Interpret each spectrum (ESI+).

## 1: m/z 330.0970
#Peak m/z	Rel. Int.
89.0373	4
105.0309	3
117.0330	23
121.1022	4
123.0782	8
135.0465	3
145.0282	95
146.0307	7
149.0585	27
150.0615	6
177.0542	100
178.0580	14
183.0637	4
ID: Ion formula C17H16NO6+; adduct and structure open. Class: Cinnamic acids and derivatives. (p = 1.00). Observed at 203 s.
Annotated peaks: 117.0330 C8H5O+; 145.0282 C9H5O2+; 149.0585 C9H9O2+; 177.0542 C10H9O3+

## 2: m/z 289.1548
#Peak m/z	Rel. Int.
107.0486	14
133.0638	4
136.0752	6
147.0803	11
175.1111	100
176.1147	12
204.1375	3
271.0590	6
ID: C16H21N2O3+; most likely C16H20N2O3 as [M+H]+. No structure assigned. (p = 0.96). Observed at 206 s.
Annotated peaks: 107.0486 C7H7O+; 133.0638 C9H9O+; 136.0752 C8H10NO+; 147.0803 C10H11O+; 175.1111 C12H15O+

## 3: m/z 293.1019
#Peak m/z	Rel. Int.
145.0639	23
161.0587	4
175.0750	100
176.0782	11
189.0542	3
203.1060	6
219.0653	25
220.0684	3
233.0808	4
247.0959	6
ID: C15H17O6+; most likely C15H16O6 as [M+H]+. No structure assigned. (p = 0.97). Observed at 213 s.
Chance of each structure for C15H16O6 [M+H]+: 0.16 COc1c(C)c2c(c(O)c1CC=C(C)C(=O)O)C(=O)OC2; 0.12 COc1c(C)c2c(c3c1CC(C(C)C(=O)O)O3)C(=O)OC2 (in silico); 0.72 not listed
Annotated peaks: 145.0639 C10H9O+; 175.0750 C11H11O2+; 203.1060 C13H15O2+ loss of C2H2O4; 219.0653 C12H11O4+ loss of C3H6O2; 233.0808 C13H13O4+ loss of C2H4O2; 247.0959 C14H15O4+ loss of CH2O2

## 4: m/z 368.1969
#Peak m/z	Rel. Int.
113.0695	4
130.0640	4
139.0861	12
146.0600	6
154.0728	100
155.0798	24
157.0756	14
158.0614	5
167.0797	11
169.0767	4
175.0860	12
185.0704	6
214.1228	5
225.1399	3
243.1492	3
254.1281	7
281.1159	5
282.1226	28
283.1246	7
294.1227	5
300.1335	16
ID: Ion formula C21H26N3O3+; adduct and structure open. (p = 0.99). Observed at 215 s.
Annotated peaks: 130.0640 C9H8N+; 139.0861 C7H11N2O+; 146.0600 C9H8NO+; 154.0728 C7H10N2O2+•; 157.0756 C10H9N2+; 175.0860 C10H11N2O+; 185.0704 C11H9N2O+; 254.1281 C15H16N3O+; 281.1159 C18H17O3+ loss of C3H9N3; 282.1226 C16H16N3O2+ loss of C5H10O; 294.1227 C17H16N3O2+ loss of C4H10O; 300.1335 C16H18N3O3+ loss of C5H8

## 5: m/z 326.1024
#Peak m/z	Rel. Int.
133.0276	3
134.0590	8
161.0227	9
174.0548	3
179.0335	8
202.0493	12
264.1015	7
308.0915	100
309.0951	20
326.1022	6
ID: C18H16NO5+; most likely C18H15NO5 as [M+H]+. No structure assigned. (p = 0.94). Observed at 221 s.
Annotated peaks: 134.0590 C8H8NO+; 161.0227 C9H5O3+; 179.0335 C9H7O4+; 202.0493 C11H8NO3+; 264.1015 C17H14NO2+ loss of CH2O3; 308.0915 C18H14NO4+ loss of H2O; 326.1022 C18H16NO5+ (precursor)

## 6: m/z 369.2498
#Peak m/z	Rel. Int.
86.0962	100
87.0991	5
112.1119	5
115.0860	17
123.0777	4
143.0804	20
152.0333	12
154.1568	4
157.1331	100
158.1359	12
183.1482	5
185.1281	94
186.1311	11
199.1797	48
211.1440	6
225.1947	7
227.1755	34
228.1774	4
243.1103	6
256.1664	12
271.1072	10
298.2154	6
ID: Ion formula C18H33N4O4+; adduct and structure open. Class: Carboxylic acids and derivatives. (p = 0.97). Observed at 241 s.
Annotated peaks: 86.0962 C5H12N+; 112.1119 C7H14N+; 115.0860 C5H11N2O+; 143.0804 C6H11N2O2+; 152.0333 C7H6NO3+; 157.1331 C8H17N2O+; 183.1482 C10H19N2O+; 185.1281 C9H17N2O2+; 199.1797 C11H23N2O+; 211.1440 C11H19N2O2+; 225.1947 C13H25N2O+; 227.1755 C12H23N2O2+

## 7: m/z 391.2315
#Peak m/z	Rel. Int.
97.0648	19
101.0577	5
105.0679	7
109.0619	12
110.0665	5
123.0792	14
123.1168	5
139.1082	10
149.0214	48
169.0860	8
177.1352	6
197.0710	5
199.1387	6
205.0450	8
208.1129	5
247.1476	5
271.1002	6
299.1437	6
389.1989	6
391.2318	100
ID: C18H32N4NaO4+; most likely C18H32N4O4 as [M+Na]+. No structure assigned. Class: Carboxylic acids and derivatives. Another ion of the same compound would help confirm this. (p = 0.91). Observed at 242 s.
Annotated peaks: 97.0648 C6H9O+; 109.0619 C5H10NaO+; 123.1168 C9H15+; 139.1082 C7H16NaO+; 169.0860 C9H13O3+; 177.1352 C9H18N2Na+; 197.0710 C12H9N2O+; 205.0450 C7H8N3NaO3+•; 391.2318 C18H32N4NaO4+ (precursor)

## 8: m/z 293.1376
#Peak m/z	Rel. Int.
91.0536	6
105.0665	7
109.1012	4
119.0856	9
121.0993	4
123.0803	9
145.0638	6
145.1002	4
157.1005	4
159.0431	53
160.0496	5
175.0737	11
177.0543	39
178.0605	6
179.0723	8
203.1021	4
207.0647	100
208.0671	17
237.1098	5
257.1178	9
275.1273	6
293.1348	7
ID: C16H21O5+; most likely C16H20O5 as [M+H]+. No structure assigned. Class: Isocoumarans. (p = 0.94). Observed at 246 s.
Chance of each structure for C16H20O5 [M+H]+: 0.13 COCC(C)=CCc1c(O)c2c(c(C)c1OC)COC2=O; 0.08 COc1c(C)c2c(c(O)c1CCC(C)C(C)=O)C(=O)OC2; 0.06 COc1c(C)c2c(c(O)c1CC=C(C)CCO)C(=O)OC2 (in silico); 0.73 not listed
Annotated peaks: 91.0536 C7H7+; 109.1012 C8H13+; 119.0856 C9H11+; 145.0638 C10H9O+; 145.1002 C11H13+; 157.1005 C12H13+; 159.0431 C10H7O2+; 175.0737 C11H11O2+; 177.0543 C10H9O3+; 207.0647 C11H11O4+ loss of C5H10O; 275.1273 C16H19O4+ loss of H2O; 293.1348 C16H21O5+ (precursor)

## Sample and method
Sample origin: Chrysosporium merdarium
Instrument: impact HD
Preparation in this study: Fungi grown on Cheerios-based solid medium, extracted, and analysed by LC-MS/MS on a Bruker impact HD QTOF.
Medium: Cheerios-based medium
Material: fungal culture extract
Study: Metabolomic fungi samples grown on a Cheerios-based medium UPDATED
